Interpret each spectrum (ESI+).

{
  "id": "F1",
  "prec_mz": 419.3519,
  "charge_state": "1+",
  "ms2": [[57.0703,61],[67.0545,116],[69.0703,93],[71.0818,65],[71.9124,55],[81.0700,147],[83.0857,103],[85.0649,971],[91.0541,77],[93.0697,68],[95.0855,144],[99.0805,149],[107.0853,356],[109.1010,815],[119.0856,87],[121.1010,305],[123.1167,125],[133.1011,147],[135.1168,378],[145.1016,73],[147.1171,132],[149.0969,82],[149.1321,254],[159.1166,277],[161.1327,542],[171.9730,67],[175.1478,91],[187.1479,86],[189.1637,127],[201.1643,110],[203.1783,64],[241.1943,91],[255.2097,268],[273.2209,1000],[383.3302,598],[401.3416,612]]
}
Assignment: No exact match. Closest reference: Panaxadiol, CC1(C)CCCC(C)(C2CCC3(C)C2C(O)CC2C4(C)CCC(O)C(C)(C)C4CCC23C)O1 ([M+H]+ 461.3989), shifted by -42.0470 (-C3H6). Likely C27H46O3, observed as [M+H]+. Treat the relationship as a lead only. RT 344 s.
Peak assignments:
57.0703: C4H9+
67.0545: C5H7+
69.0703: C5H9+
81.0700: C6H9+
83.0857: C6H11+
85.0649: C5H9O+
91.0541: C7H7+
93.0697: C7H9+
95.0855: C7H11+
99.0805: C6H11O+
107.0853: C8H11+
109.1010: C8H13+
119.0856: C9H11+
121.1010: C9H13+
123.1167: C9H15+
133.1011: C10H13+
135.1168: C10H15+
145.1016: C11H13+
147.1171: C11H15+
149.1321: C11H17+
159.1166: C12H15+
161.1327: C12H17+
175.1478: C13H19+
187.1479: C14H19+
189.1637: C14H21+
201.1643: C15H21+
383.3302: C27H43O+ (loss of 2 H2O)
401.3416: C27H45O2+ (loss of H2O)

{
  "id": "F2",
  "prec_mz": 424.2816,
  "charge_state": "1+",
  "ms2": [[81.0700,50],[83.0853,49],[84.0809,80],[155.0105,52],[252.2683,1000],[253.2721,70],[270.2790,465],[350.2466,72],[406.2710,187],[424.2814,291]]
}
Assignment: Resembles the [M+H]+ spectrum of LPE O-16:1 (m/z 438.2979); the precursor differs by -CH2. So [M+H]+ of C20H42NO6P. Likely change: one CH2 fewer (demethylated form or lower homolog). RT 356 s.
Peak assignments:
81.0700: C6H9+
83.0853: C6H11+
84.0809: C5H10N+
155.0105: C3H8O5P+
252.2683: C17H34N+
270.2790: C17H36NO+
350.2466: C17H37NO4P+ (loss of C3H6O2)
406.2710: C20H41NO5P+ (loss of H2O)
424.2814: C20H43NO6P+ precursor

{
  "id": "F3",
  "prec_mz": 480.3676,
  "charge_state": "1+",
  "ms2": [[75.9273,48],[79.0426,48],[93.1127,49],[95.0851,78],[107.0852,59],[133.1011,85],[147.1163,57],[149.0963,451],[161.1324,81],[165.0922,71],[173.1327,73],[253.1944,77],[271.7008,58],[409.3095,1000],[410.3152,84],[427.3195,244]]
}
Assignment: Ion C28H50NO5+, likely [M+NH4]+ of C28H46O5; structure open. Class: Steroids and steroid derivatives. Confidence 0.94. RT 357 s.
Peak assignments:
95.0851: C7H11+
107.0852: C8H11+
133.1011: C10H13+
147.1163: C11H15+
149.0963: C10H13O+
161.1324: C12H17+
173.1327: C13H17+
253.1944: C19H25+
409.3095: C28H41O2+ (loss of H9NO3)
427.3195: C28H43O3+ (loss of 2 H2O + NH3)
Structure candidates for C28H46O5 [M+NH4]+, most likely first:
24% Methyl-3,7,12-trihydroxycholest-24-ene-26-oate, COC(=O)C(C)=CCCC(C)C1CCC2C3C(O)CC4CC(O)CCC4(C)C3CC(O)C12C
20% CC(=CCC(C)C1CCC2C3C(O)CC4CC(O)CCC4(C)C3CC(O)C12C)C(C)C(=O)O
14% CC(=CCCC(C)C1CCC2C3C(O)CC4CC(O)CC(C)C4(C)C3CC(O)C12C)C(=O)O
11% CC(C)C(=CCC(C)C1CCC2C3C(O)CC4CC(O)CCC4(C)C3CC(O)C12C)C(=O)O
31% something else

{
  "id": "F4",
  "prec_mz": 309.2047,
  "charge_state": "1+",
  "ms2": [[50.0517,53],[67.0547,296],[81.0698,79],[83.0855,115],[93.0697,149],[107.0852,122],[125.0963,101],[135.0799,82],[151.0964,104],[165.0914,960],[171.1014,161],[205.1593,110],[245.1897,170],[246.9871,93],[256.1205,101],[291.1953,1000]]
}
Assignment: Tentative composition C18H29O4+. Confidence 0.56. RT 369 s.
Peak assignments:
67.0547: C5H7+
81.0698: C6H9+
83.0855: C6H11+
93.0697: C7H9+
107.0852: C8H11+
125.0963: C8H13O+
135.0799: C9H11O+
151.0964: C6H15O4+
165.0914: C10H13O2+
171.1014: C9H15O3+
205.1593: C14H21O+
245.1897: C17H25O+ (loss of CH2O2 + H2O)
291.1953: C18H27O3+ (loss of H2O)

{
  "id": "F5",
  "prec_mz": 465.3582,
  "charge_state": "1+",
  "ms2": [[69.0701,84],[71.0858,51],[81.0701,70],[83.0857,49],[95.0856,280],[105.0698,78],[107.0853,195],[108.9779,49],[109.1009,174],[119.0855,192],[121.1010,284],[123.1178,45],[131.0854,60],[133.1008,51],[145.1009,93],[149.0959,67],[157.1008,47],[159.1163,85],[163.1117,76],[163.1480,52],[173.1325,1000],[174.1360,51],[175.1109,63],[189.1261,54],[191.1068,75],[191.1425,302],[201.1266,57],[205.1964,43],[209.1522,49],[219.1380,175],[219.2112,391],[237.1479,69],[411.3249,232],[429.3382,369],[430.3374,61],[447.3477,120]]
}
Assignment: Ion formula C28H49O5+; adduct and structure open. Confidence 0.99. RT 384 s.
Peak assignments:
69.0701: C5H9+
71.0858: C5H11+
81.0701: C6H9+
83.0857: C6H11+
95.0856: C7H11+
105.0698: C8H9+
107.0853: C8H11+
109.1009: C8H13+
119.0855: C9H11+
121.1010: C9H13+
123.1178: C9H15+
131.0854: C10H11+
133.1008: C10H13+
145.1009: C11H13+
149.0959: C10H13O+
157.1008: C12H13+
159.1163: C12H15+
163.1117: C11H15O+
163.1480: C12H19+
173.1325: C13H17+
175.1109: C12H15O+
191.1068: C12H15O2+
191.1425: C13H19O+
201.1266: C14H17O+
219.1380: C14H19O2+
219.2112: C16H27+
237.1479: C14H21O3+
411.3249: C28H43O2+ (loss of 3 H2O)
447.3477: C28H47O4+ (loss of H2O)

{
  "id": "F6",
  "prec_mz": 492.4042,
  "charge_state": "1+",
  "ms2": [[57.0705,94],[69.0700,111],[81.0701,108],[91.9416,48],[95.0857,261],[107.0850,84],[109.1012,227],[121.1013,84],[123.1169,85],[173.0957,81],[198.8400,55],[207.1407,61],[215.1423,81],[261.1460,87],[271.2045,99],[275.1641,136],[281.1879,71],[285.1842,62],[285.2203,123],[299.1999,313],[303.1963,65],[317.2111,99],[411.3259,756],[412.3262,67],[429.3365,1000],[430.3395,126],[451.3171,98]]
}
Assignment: Ion C30H54NO4+, likely [M+NH4]+ of C30H50O4; structure open. Confidence 0.90. RT 413 s.
Peak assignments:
57.0705: C4H9+
69.0700: C5H9+
81.0701: C6H9+
95.0857: C7H11+
107.0850: C8H11+
109.1012: C8H13+
121.1013: C9H13+
123.1169: C9H15+
173.0957: C12H13O+
215.1423: C15H19O+
411.3259: C28H43O2+ (loss of C2H11NO2)
429.3365: C28H45O3+ (loss of C2H9NO)

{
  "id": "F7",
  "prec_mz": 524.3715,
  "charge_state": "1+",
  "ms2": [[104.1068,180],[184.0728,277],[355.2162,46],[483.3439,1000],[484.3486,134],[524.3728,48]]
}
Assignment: Ion formula C26H55NO7P+; adduct and structure open. Class: Glycerophospholipids. Confidence 0.94. RT 422 s.
Peak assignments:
104.1068: C5H14NO+
184.0728: C5H15NO4P+
483.3439: C24H52O7P+ (loss of C2H3N)
524.3728: C26H55NO7P+ precursor

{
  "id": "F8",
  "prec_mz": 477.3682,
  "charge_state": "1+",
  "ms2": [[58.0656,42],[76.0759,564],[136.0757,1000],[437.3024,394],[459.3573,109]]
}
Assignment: Ion C28H49N2O4+, likely [M+H]+ of C28H48N2O4; structure open. Class: Carboxylic acids and derivatives. Confidence 0.99. RT 423 s.
Peak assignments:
58.0656: C3H8N+
76.0759: C3H10NO+
136.0757: C8H10NO+
459.3573: C28H47N2O3+ (loss of H2O)

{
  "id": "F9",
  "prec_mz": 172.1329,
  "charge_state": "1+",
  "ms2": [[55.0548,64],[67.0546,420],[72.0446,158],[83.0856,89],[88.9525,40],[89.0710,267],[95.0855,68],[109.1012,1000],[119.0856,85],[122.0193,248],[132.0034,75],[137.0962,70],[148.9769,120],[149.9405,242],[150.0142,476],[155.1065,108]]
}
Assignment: Ion C9H18NO2+, likely [M+NH4]+ of C9H14O2; structure open. Confidence 0.92. RT 423 s.
Peak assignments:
55.0548: C4H7+
67.0546: C5H7+
83.0856: C6H11+ (loss of C3H7NO2)
95.0855: C7H11+ (loss of C2H7NO2)
109.1012: C8H13+ (loss of CH5NO2)
119.0856: C9H11+ (loss of 2 H2O + NH3)
137.0962: C9H13O+ (loss of H2O + NH3)
155.1065: C9H15O2+ (loss of NH3)

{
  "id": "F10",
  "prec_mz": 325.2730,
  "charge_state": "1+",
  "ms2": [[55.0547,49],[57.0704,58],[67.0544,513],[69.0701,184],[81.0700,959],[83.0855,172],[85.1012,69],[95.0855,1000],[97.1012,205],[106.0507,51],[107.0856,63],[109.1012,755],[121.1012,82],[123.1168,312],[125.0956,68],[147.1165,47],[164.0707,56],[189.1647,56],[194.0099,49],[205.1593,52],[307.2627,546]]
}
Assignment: Ion formula C20H37O3+; adduct and structure open. Confidence 1.00. RT 436 s.
Peak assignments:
55.0547: C4H7+
57.0704: C4H9+
67.0544: C5H7+
69.0701: C5H9+
81.0700: C6H9+
83.0855: C6H11+
85.1012: C6H13+
95.0855: C7H11+
97.1012: C7H13+
107.0856: C8H11+
109.1012: C8H13+
121.1012: C9H13+
123.1168: C9H15+
125.0956: C8H13O+
147.1165: C11H15+
307.2627: C20H35O2+ (loss of H2O)

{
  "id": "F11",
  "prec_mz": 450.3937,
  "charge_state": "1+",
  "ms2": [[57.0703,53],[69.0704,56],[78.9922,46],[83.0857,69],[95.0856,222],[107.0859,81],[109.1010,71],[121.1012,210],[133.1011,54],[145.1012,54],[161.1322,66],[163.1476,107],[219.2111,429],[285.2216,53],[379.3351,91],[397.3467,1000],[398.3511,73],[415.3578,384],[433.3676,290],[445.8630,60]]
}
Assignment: Ion formula C28H52NO3+; adduct and structure open. Confidence 0.98. RT 451 s.
Peak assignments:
57.0703: C4H9+
69.0704: C5H9+
83.0857: C6H11+
95.0856: C7H11+
107.0859: C8H11+
109.1010: C8H13+
121.1012: C9H13+
133.1011: C10H13+
145.1012: C11H13+
161.1322: C12H17+
163.1476: C12H19+
219.2111: C16H27+
379.3351: C28H43+ (loss of H9NO3)
397.3467: C28H45O+ (loss of 2 H2O + NH3)
415.3578: C28H47O2+ (loss of H2O + NH3)
433.3676: C28H49O3+ (loss of NH3)

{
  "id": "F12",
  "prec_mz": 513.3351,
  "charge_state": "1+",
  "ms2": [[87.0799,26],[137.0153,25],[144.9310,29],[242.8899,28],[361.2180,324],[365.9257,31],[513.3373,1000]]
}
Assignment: Not annotated. RT 453 s.

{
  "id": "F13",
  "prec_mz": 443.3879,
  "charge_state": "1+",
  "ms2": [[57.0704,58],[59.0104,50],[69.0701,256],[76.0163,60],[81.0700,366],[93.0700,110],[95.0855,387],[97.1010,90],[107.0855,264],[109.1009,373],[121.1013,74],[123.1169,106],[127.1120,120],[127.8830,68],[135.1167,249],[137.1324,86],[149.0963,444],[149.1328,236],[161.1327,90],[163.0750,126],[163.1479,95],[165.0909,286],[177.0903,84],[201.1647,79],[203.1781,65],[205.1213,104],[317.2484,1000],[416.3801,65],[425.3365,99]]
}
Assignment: Ion formula C30H51O2+; adduct and structure open. Confidence 0.99. RT 464 s.
Peak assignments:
57.0704: C4H9+
69.0701: C5H9+
81.0700: C6H9+
93.0700: C7H9+
95.0855: C7H11+
97.1010: C7H13+
107.0855: C8H11+
109.1009: C8H13+
121.1013: C9H13+
123.1169: C9H15+
127.1120: C8H15O+
135.1167: C10H15+
137.1324: C10H17+
149.0963: C10H13O+
149.1328: C11H17+
161.1327: C12H17+
163.0750: C10H11O2+
163.1479: C12H19+
165.0909: C10H13O2+
177.0903: C11H13O2+
201.1647: C15H21+
205.1213: C13H17O2+
317.2484: C21H33O2+

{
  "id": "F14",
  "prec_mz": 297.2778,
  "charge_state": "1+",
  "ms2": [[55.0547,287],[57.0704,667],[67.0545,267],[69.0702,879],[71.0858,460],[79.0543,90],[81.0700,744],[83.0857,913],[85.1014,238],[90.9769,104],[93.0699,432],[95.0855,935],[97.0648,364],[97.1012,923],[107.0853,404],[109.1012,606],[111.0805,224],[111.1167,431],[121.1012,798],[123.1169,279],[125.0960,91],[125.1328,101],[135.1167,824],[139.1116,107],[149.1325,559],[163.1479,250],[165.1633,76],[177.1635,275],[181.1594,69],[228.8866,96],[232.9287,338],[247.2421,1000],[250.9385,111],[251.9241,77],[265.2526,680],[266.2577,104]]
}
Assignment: Ion formula C19H37O2+; adduct and structure open. Class: Fatty Acyls. Confidence 1.00. RT 466 s.
Peak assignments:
55.0547: C4H7+
57.0704: C4H9+
67.0545: C5H7+
69.0702: C5H9+
71.0858: C5H11+
79.0543: C6H7+
81.0700: C6H9+
83.0857: C6H11+
85.1014: C6H13+
93.0699: C7H9+
95.0855: C7H11+
97.0648: C6H9O+
97.1012: C7H13+
107.0853: C8H11+
109.1012: C8H13+
111.0805: C7H11O+
111.1167: C8H15+
121.1012: C9H13+
123.1169: C9H15+
125.0960: C8H13O+
125.1328: C9H17+
135.1167: C10H15+
139.1116: C9H15O+
149.1325: C11H17+
163.1479: C12H19+
165.1633: C12H21+
181.1594: C12H21O+
247.2421: C18H31+ (loss of CH6O2)
265.2526: C18H33O+ (loss of CH4O)

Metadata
Sample origin: Rattus norvegicus
Instrument: maXis
Material: feces
Method: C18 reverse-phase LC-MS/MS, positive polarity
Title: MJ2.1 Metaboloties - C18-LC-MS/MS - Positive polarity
